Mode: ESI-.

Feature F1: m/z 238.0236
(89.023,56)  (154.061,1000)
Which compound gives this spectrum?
Unassigned. Observed at 95 s. Collision energy 30.

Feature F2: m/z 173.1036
(89.023,76)  (131.081,1000) [C5H11N2O2- (CH2N2 lost)]  (156.077,53) [C6H10N3O2- (NH3 lost)]  (173.104,139) [C6H13N4O2- precursor]
What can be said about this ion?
Ion formula C6H13N4O2-; adduct and structure open. Class: Carboxylic acids and derivatives. Observed at 93 s. Collision energy 30.

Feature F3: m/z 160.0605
(58.028,41)  (59.012,57)  (70.028,218) [C3H4NO- (C3H6O3 lost)]  (71.012,49)  (72.044,48) [C3H6NO- (C3H4O3 lost)]  (73.028,129)  (74.023,1000) [C2H4NO2- (C4H6O2 lost)]  (98.023,217) [C4H4NO2- (C2H6O2 lost)]  (113.023,51)  (116.034,673) [C4H6NO3- (C2H4O lost)]  (160.061,232) [C6H10NO4- precursor]
Best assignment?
C6H11NO4, [M-H]-: CC(=O)NC(C(=O)O)C(C)O or an isomer (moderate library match). Observed at 96 s. Collision energy 30.

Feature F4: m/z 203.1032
(58.028,87) [C2H4NO-]  (59.012,32) [C2H3O2-]  (72.044,11) [C3H6NO-]  (83.012,25) [C4H3O2-]  (88.039,12) [C3H6NO2-]  (100.039,24) [C4H6NO2-]  (126.055,29) [C6H8NO2- (C2H7NO2 lost)]  (139.087,153) [C7H11N2O- (CH2O2 + H2O lost)]  (141.102,225) [C7H13N2O- (CH2O3 lost)]  (143.081,62) [C6H11N2O2- (C2H4O2 lost)]  (159.113,14) [C7H15N2O2- (CO2 lost)]  (161.092,114) [C6H13N2O3- (C2H2O lost)]  (185.092,275) [C8H13N2O3- (H2O lost)]  (186.077,12) [C8H12NO4- (NH3 lost)]  (203.103,1000) [C8H15N2O4- precursor]
What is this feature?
Ion formula C8H15N2O4-; adduct and structure open. Class: Carboxylic acids and derivatives. Observed at 99 s. Collision energy 30.

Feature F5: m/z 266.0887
(59.012,472) [C2H3O2-]  (71.012,41) [C3H3O2-]  (83.012,48)  (88.039,156)  (89.023,341) [C3H5O3-]  (100.039,325) [C4H6NO2-]  (101.023,583) [C4H5O3-]  (112.984,126)  (119.034,1000) [C4H7O4-]  (130.061,238)  (142.050,73) [C6H8NO3-]  (154.061,441)
Best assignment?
Level 3: C8H15NO6 | [M+HCOO]- | N-acetylglucosamine or isomer | CC(=O)NC1C(O)OC(CO)C(O)C1O Could also be N-Acetyl-D-Mannosamine (CC(=O)NC(C=O)C(O)C(O)C(O)CO). Compound class: Organic oxygen compounds / Organooxygen compounds. Observed at 95 s. Collision energy 30.

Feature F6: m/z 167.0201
(96.019,31) [C3H2N3O- (C2HNO2 lost)]  (124.014,284) [C4H2N3O2- (HNCO lost)]  (142.025,19)  (167.020,1000) [C5H3N4O3- precursor]
Identity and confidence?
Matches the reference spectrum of Uric acid. Formula C5H4N4O3, ion [M-H]-, structure [nH]1c(=O)[nH]c2[nH]c(=O)[nH]c2c1=O. Isomers are not excluded. Observed at 95 s. Collision energy 30.

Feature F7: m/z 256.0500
(89.023,42) [C3H5O3-]  (124.006,1000) [C2H6NO3S-]  (128.034,108) [C5H6NO3-]  (145.061,60)  (166.017,110) [C4H8NO4S- (C3H6O3 lost)]  (256.050,47)
What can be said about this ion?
C7H14NO7S-; most likely C7H15NO7S as [M-H]-. No structure assigned. Observed at 89 s. Collision energy 30.
Ranked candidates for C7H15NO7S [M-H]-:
- O=CC(O)C(O)C(O)CNCCS(=O)(=O)O (in silico) 0.07
- O=S(=O)(O)CCNC1OC(CO)C(O)C1O (in silico) 0.03
- something else 0.90

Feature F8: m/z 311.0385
(74.005,546) [C2H4NS-]  (86.023,159) [C3H4NO2-]  (88.039,97) [C3H6NO2-]  (89.023,1000) [C3H5O3-]  (90.026,45)  (113.023,114) [C5H5O3-]  (114.055,516) [C5H8NO2-]  (130.050,429) [C5H8NO3-]  (134.046,205) [C4H8NO4-]  (146.027,345) [C5H8NO2S-]  (151.984,313) [C3H6NO2S2-]  (154.061,49)  (158.045,245) [C6H8NO4-]  (192.033,979) [C6H10NO4S-]  (227.103,85)
Annotation?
Ion formula C9H15N2O6S2-; adduct and structure open. Observed at 98 s. Collision energy 30.

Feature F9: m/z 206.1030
(59.012,390) [C2H3O2-]  (71.012,134) [C3H3O2-]  (73.028,402) [C3H5O2-]  (74.023,211) [C2H4NO2-]  (85.009,70)  (89.023,136) [C3H5O3-]  (101.023,51) [C4H5O3-]  (113.023,154) [C5H5O3- (C3H11NO2 lost)]  (115.019,156)  (133.049,124) [C5H9O4- (C3H7NO lost)]  (145.030,143)  (146.081,832) [C6H12NO3- (C2H4O2 lost)]  (157.030,125)  (161.045,1000) [C6H9O5- (C2H7N lost)]
What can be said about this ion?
Ion formula C8H16NO5-; adduct and structure open. Observed at 93 s. Collision energy 30.

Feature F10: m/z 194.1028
(50.953,41)  (59.012,400) [C2H3O2-]  (66.033,40) [C4H4N-]  (71.012,215) [C3H3O2-]  (74.005,80)  (75.007,1000) [C2H3O3-]  (85.028,243) [C4H5O2-]  (87.007,69) [C3H3O3-]  (89.023,650) [C3H5O3-]  (95.013,43) [C5H3O2- (C2H13NO3 lost)]  (99.007,182) [C4H3O3- (C3H13NO2 lost)]  (103.003,41) [C3H3O4- (C4H13NO lost)]  (113.023,47) [C5H5O3- (C2H11NO2 lost)]  (129.018,621)  (159.029,44)  (177.040,265)
Best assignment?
Ion formula C7H16NO5-; adduct and structure open. Observed at 101 s. Collision energy 30.
Ranked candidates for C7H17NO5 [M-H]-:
- meglumine, CNCC(O)C(O)C(O)C(O)CO 0.15
- 6-aminoheptane-1,2,3,4,5-pentol, CC(N)C(O)C(O)C(O)C(O)CO 0.04
- something else 0.81

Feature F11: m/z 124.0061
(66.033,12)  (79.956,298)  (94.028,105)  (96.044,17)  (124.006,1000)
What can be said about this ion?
Best structure, with high confidence: Taurine, NCCS(=O)(=O)O (C2H7NO3S, [M-H]-). Class: Organic sulfonic acids and derivatives. Observed at 92 s. Collision energy 30.
Ranked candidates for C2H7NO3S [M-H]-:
- Taurine, NCCS(=O)(=O)O 0.97
- something else 0.03

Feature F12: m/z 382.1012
(71.012,91) [C3H3O2-]  (115.002,371) [C4H3O4-]  (134.046,612)  (154.061,42)  (160.060,65)  (161.092,75)  (206.068,1000)  (207.070,47)  (250.059,91)  (266.090,118)  (382.102,135)
What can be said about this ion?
C14H17N5O8, seen as [M-H]-. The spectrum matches S-N6-succinyladenosine, O=C(O)CC(Nc1ncnc2c1ncn2C1OC(CO)C(O)C1O)C(=O)O (MSI level 2). Stereochemistry is not determined. Belongs to Purine nucleosides. Observed at 101 s. Collision energy 30.

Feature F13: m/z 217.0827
(71.012,67) [C3H3O2-]  (82.028,40) [C4H4NO-]  (84.044,82) [C4H6NO-]  (88.039,613) [C3H6NO2-]  (98.023,126) [C4H4NO2-]  (101.071,892) [C4H9N2O-]  (111.055,139) [C5H7N2O-]  (115.020,134)  (127.050,277) [C5H7N2O2- (C3H6O3 lost)]  (128.034,506) [C5H6NO3- (C3H7NO2 lost)]  (143.081,38) [C6H11N2O2- (C2H2O3 lost)]  (145.061,92) [C5H9N2O3- (C3H4O2 lost)]  (145.097,388) [C6H13N2O2- (C2O3 lost)]  (155.082,319) [C7H11N2O2- (CH2O3 lost)]  (173.092,312) [C7H13N2O3- (CO2 lost)]  (174.076,126) [C7H12NO4- (HNCO lost)]  (187.041,223)  (187.072,423) [C7H11N2O4- (CH2O lost)]  (199.072,859) [C8H11N2O4- (H2O lost)]  (217.083,1000) [C8H13N2O5- precursor]
What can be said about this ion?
Ion formula C8H13N2O5-; adduct and structure open. Class: Carboxylic acids and derivatives. Observed at 98 s. Collision energy 30.

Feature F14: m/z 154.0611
(67.029,17) [C3H3N2- (C3H5NO2 lost)]  (72.008,36) [C2H2NO2- (C4H6N2 lost)]  (80.037,15)  (81.044,25) [C4H5N2- (C2H3NO2 lost)]  (87.007,13)  (93.044,199) [C5H5N2- (CH3NO2 lost)]  (108.055,38) [C5H6N3- (CH2O2 lost)]  (109.039,33) [C5H5N2O- (CH3NO lost)]  (110.071,84) [C5H8N3- (CO2 lost)]  (136.050,44) [C6H6N3O- (H2O lost)]  (137.035,251) [C6H5N2O2- (NH3 lost)]  (154.061,1000) [C6H8N3O2- precursor]
What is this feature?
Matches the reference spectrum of histidine. Formula C6H9N3O2, ion [M-H]-, structure NC(Cc1c[nH]cn1)C(=O)O. (Organic acids and derivatives > Carboxylic acids and derivatives). Observed at 94 s. Collision energy 30.

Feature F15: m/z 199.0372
(78.958,276) [O3P-]  (88.039,54)  (125.000,1000) [C2H6O4P- (C3H6O2 lost)]  (130.049,52)  (152.995,117) [C3H6O5P- (C2H6O lost)]  (171.006,104) [C3H8O6P- (C2H4 lost)]  (199.037,661) [C5H12O6P- precursor]
Annotation?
Ion formula C5H12O6P-; adduct and structure open. Observed at 100 s. Collision energy 30.

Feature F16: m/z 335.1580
(101.023,158) [C4H5O3-]  (112.984,92)  (131.081,276) [C5H11N2O2-]  (154.061,96) [C6H8N3O2-]  (173.104,1000)  (174.107,44)
What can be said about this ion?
C12H23N4O7-; most likely C12H24N4O7 as [M-H]-. No structure assigned. Class: Carboxylic acids and derivatives. Observed at 100 s. Collision energy 30.
Ranked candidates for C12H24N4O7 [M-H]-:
- NC(N)=NCCCC(NCC(=O)C(O)C(O)C(O)CO)C(=O)O 0.09
- NC(N)=NCCCC(N)C(=O)OCC(=O)C(O)C(O)C(O)CO 0.09
- N2-Fructopyranosylarginine, N=C(N)NCCCC(NCC1(O)OCC(O)C(O)C1O)C(=O)O 0.03
- something else 0.79

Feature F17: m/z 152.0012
(59.012,26) [C2H3O2- (CH3NO2S lost)]  (62.928,5)  (66.033,7)  (71.012,38) [C3H3O2- (H3NO2S lost)]  (74.005,28) [C2H4NS- (CH2O4 lost)]  (79.956,103)  (80.964,29) [HO3S- (C3H5NO lost)]  (84.989,9)  (87.026,8)  (88.039,14) [C3H6NO2- (O2S lost)]  (89.023,53) [C3H5O3- (HNOS lost)]  (101.023,37)  (106.980,107) [C2H3O3S- (CH3NO lost)]  (107.049,11)  (108.019,60)  (108.044,90)  (109.029,48)  (109.040,16)  (110.035,7)  (123.043,11)  (131.147,6)  (133.979,6)  (136.015,28)  (152.001,1000) [C3H6NO4S- precursor]
What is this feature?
C3H6NO4S-; most likely C3H7NO4S as [M-H]-. No structure assigned. Class: Organic sulfonic acids and derivatives. Observed at 88 s. Collision energy 30.
Ranked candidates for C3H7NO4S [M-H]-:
- 2-formamidoethanesulfonic acid, O=CNCCS(=O)(=O)O (in silico) 0.17
- something else 0.83

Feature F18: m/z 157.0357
(71.024,82) [C2H3N2O- (C2H2N2O2 lost)]  (88.039,48)  (89.023,700)  (97.003,1000) [C3HN2O2- (CH4N2O lost)]  (114.030,926) [C3H4N3O2- (HNCO lost)]  (140.009,105) [C4H2N3O3- (NH3 lost)]  (157.036,201) [C4H5N4O3- precursor]
Annotation?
Neutral formula C4H6N4O3 ([M-H]-); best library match Allantoin, SMILES NC(=O)NC1NC(=O)NC1=O. Isomers are not excluded. Observed at 96 s. Collision energy 30.

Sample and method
Organism or sample type: Mus musculus
Mass spectrometer: Thermo Q Exactive Orbitrap
Method: negative mode
Time: day 21 after surgery
Material: kidney
Treatment: sham surgery
Strain: C57BL/6
Title: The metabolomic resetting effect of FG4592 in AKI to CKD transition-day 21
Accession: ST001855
